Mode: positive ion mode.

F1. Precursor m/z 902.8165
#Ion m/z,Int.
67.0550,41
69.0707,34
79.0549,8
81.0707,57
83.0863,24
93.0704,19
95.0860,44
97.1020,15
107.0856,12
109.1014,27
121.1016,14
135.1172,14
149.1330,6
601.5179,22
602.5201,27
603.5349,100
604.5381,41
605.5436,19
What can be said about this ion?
Composition C57H108NO6+; not identified further. Class: Glycerolipids. Confidence 1.00. It comes off at 15.7 min.
Assigned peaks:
- 603.5349 C39H71O4+
- 602.5201 C38H68NO4+
- 149.1330 C11H17+
- 135.1172 C10H15+
- 121.1016 C9H13+
- 109.1014 C8H13+
- 107.0856 C8H11+
- 97.1020 C7H13+
- 95.0860 C7H11+
- 93.0704 C7H9+
- 83.0863 C6H11+
- 81.0707 C6H9+
- 79.0549 C6H7+
- 69.0707 C5H9+
- 67.0550 C5H7+

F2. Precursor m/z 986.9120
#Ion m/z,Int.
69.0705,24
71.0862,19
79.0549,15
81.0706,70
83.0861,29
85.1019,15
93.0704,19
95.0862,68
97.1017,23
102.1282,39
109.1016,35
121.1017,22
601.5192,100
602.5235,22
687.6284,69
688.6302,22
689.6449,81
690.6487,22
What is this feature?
Composition C63H120NO6+; not identified further. Class: Glycerolipids. Confidence 1.00. It comes off at 14.0 min.
Assigned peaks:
- 689.6449 C45H85O4+
- 687.6284 C45H83O4+
- 601.5192 C39H69O4+
- 121.1017 C9H13+
- 109.1016 C8H13+
- 97.1017 C7H13+
- 95.0862 C7H11+
- 93.0704 C7H9+
- 85.1019 C6H13+
- 83.0861 C6H11+
- 81.0706 C6H9+
- 79.0549 C6H7+
- 71.0862 C5H11+
- 69.0705 C5H9+

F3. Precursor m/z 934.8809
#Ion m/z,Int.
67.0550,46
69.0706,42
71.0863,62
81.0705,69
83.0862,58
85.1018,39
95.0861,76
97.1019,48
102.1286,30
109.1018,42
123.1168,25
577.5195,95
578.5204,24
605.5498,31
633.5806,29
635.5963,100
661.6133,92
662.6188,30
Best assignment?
Composition C59H116NO6+; not identified further. Confidence 0.99. It comes off at 14.0 min.
Assigned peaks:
- 661.6133 C43H81O4+
- 635.5963 C41H79O4+
- 633.5806 C41H77O4+
- 605.5498 C39H73O4+
- 577.5195 C37H69O4+
- 123.1168 C9H15+
- 109.1018 C8H13+
- 97.1019 C7H13+
- 95.0861 C7H11+
- 85.1018 C6H13+
- 83.0862 C6H11+
- 81.0705 C6H9+
- 71.0863 C5H11+
- 69.0706 C5H9+
- 67.0550 C5H7+

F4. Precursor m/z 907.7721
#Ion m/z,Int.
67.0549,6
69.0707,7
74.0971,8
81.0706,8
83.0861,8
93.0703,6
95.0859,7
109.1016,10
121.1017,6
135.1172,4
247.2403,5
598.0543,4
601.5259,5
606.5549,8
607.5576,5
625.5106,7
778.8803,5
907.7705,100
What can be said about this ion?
Tentative composition C57H104NaO6+. It comes off at 14.3 min.
Assigned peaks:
- 907.7705 C57H104NaO6+ precursor
- 135.1172 C10H15+
- 121.1017 C9H13+
- 109.1016 C8H13+
- 95.0859 C7H11+
- 93.0703 C7H9+
- 83.0861 C6H11+
- 81.0706 C6H9+
- 69.0707 C5H9+
- 67.0549 C5H7+

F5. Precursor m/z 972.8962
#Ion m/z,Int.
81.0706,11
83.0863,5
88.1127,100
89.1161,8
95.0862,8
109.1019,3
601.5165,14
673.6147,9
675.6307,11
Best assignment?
Composition C62H118NO6+; not identified further. Confidence 0.98. It comes off at 13.9 min.
Assigned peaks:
- 675.6307 C44H83O4+
- 673.6147 C44H81O4+
- 95.0862 C7H11+
- 83.0863 C6H11+
- 81.0706 C6H9+

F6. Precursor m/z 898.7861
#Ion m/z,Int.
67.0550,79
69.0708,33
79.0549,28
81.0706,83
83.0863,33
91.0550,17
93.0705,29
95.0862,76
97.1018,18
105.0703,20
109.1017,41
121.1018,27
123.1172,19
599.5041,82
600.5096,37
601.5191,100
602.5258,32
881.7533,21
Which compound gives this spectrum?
Composition C57H104NO6+; not identified further. Confidence 1.00. It comes off at 15.8 min.
Assigned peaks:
- 601.5191 C39H69O4+
- 599.5041 C39H67O4+
- 123.1172 C9H15+
- 121.1018 C9H13+
- 109.1017 C8H13+
- 105.0703 C8H9+
- 97.1018 C7H13+
- 95.0862 C7H11+
- 93.0705 C7H9+
- 91.0550 C7H7+
- 83.0863 C6H11+
- 81.0706 C6H9+
- 79.0549 C6H7+
- 69.0708 C5H9+
- 67.0550 C5H7+

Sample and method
Sample origin: Homo sapiens
Extract: chloroform/methanol (2:1)
Material: plasma
Study: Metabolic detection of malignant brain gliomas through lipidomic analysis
